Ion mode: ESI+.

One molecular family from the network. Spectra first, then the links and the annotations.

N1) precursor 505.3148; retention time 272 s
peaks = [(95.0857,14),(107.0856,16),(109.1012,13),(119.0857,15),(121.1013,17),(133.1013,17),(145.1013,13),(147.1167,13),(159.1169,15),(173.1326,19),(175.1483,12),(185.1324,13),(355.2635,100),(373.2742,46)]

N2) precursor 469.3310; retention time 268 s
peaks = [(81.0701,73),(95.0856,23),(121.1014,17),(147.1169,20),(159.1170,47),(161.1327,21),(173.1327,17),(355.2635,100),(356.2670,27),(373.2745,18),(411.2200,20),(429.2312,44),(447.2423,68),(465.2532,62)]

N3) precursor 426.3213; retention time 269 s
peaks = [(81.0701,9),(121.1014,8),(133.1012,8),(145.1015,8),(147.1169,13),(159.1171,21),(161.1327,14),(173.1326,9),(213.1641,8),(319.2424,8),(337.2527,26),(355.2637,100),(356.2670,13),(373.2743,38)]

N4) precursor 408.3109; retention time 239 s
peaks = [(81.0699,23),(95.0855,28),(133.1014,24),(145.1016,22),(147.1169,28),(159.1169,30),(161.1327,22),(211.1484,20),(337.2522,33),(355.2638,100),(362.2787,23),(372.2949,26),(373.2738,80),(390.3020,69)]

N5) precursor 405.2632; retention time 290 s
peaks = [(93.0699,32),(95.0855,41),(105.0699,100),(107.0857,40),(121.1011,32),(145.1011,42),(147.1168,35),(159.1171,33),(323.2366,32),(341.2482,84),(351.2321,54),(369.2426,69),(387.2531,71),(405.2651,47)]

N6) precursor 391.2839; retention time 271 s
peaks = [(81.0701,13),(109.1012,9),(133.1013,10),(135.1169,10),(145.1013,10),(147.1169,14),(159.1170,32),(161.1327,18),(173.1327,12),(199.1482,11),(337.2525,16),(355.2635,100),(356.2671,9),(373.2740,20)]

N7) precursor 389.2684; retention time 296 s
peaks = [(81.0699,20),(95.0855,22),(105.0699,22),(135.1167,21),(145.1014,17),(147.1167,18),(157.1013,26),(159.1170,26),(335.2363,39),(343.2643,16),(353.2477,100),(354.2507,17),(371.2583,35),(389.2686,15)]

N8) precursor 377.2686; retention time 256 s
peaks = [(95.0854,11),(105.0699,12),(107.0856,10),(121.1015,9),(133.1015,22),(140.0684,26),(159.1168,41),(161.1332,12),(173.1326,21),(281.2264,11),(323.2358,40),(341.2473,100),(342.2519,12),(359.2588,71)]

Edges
N3 vs N6: delta m/z 35.0374, +H5NO
N3 vs N4: delta m/z 18.0104, +H2O
N6 vs N7: delta m/z 2.0155, +H2
N1 vs N6: delta m/z 114.0309, +C5H6O3
N2 vs N6: delta m/z 78.0471, +C6H6
N5 vs N7: delta m/z 15.9948, +O
N7 vs N8: delta m/z 11.9998, +C

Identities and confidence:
N3: [M+NH4]+, C24H40O5, CC(CCC(=O)O)C1CCC2C3C(O)CC4CC(O)CCC4(C)C3CC(O)C12C, cholic acid [level 2]
N6: Fragments: 355.2635 C24H35O2+, 159.1170 C12H15+. C24H39O4+; most likely C24H38O4 as [M+H]+. No structure assigned. Confidence 0.81.
N4: analog of N3 with -H2O: C24H42NO4+ (level 3).
N7: Main product ions: 371.2583 C24H35O3+, 353.2477 C24H33O2+, 335.2363 C24H31O+, 159.1170 C12H15+, 157.1013 C12H13+, 105.0699 C8H9+. The ion is C24H37O4+. Class: Steroids and steroid derivatives. Confidence 1.00.
N1: Peaks explained: 373.2742 C24H37O3+, 355.2635 C24H35O2+. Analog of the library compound (CC(CCC(=O)OCC=CCO)C1CCC2C3C(=O)CC4CC(O)CCC4(C)C3CCC12C); mass difference +43.9898, +CO2. Likely C29H44O7, observed as [M+H]+. The scaffold is a hypothesis.
N2: The ion is C30H45O4+.
N5: Level 3: related to the [M+H-2H2O]+ ion of Muricholic acid, CC(CCC(=O)O)C1CCC2C3C(O)C(O)C4CC(O)CCC4(C)C3CCC12C, with +O2 (+31.9898 Da). That gives C24H37O5+. The link is tentative.
N8: Main product ions: 359.2588 C23H35O3+, 341.2473 C23H33O2+, 323.2358 C23H31O+, 159.1168 C12H15+. C23H37O4+; most likely C23H36O4 as [M+H]+. No structure assigned. Class: Steroids and steroid derivatives. Confidence 0.91.
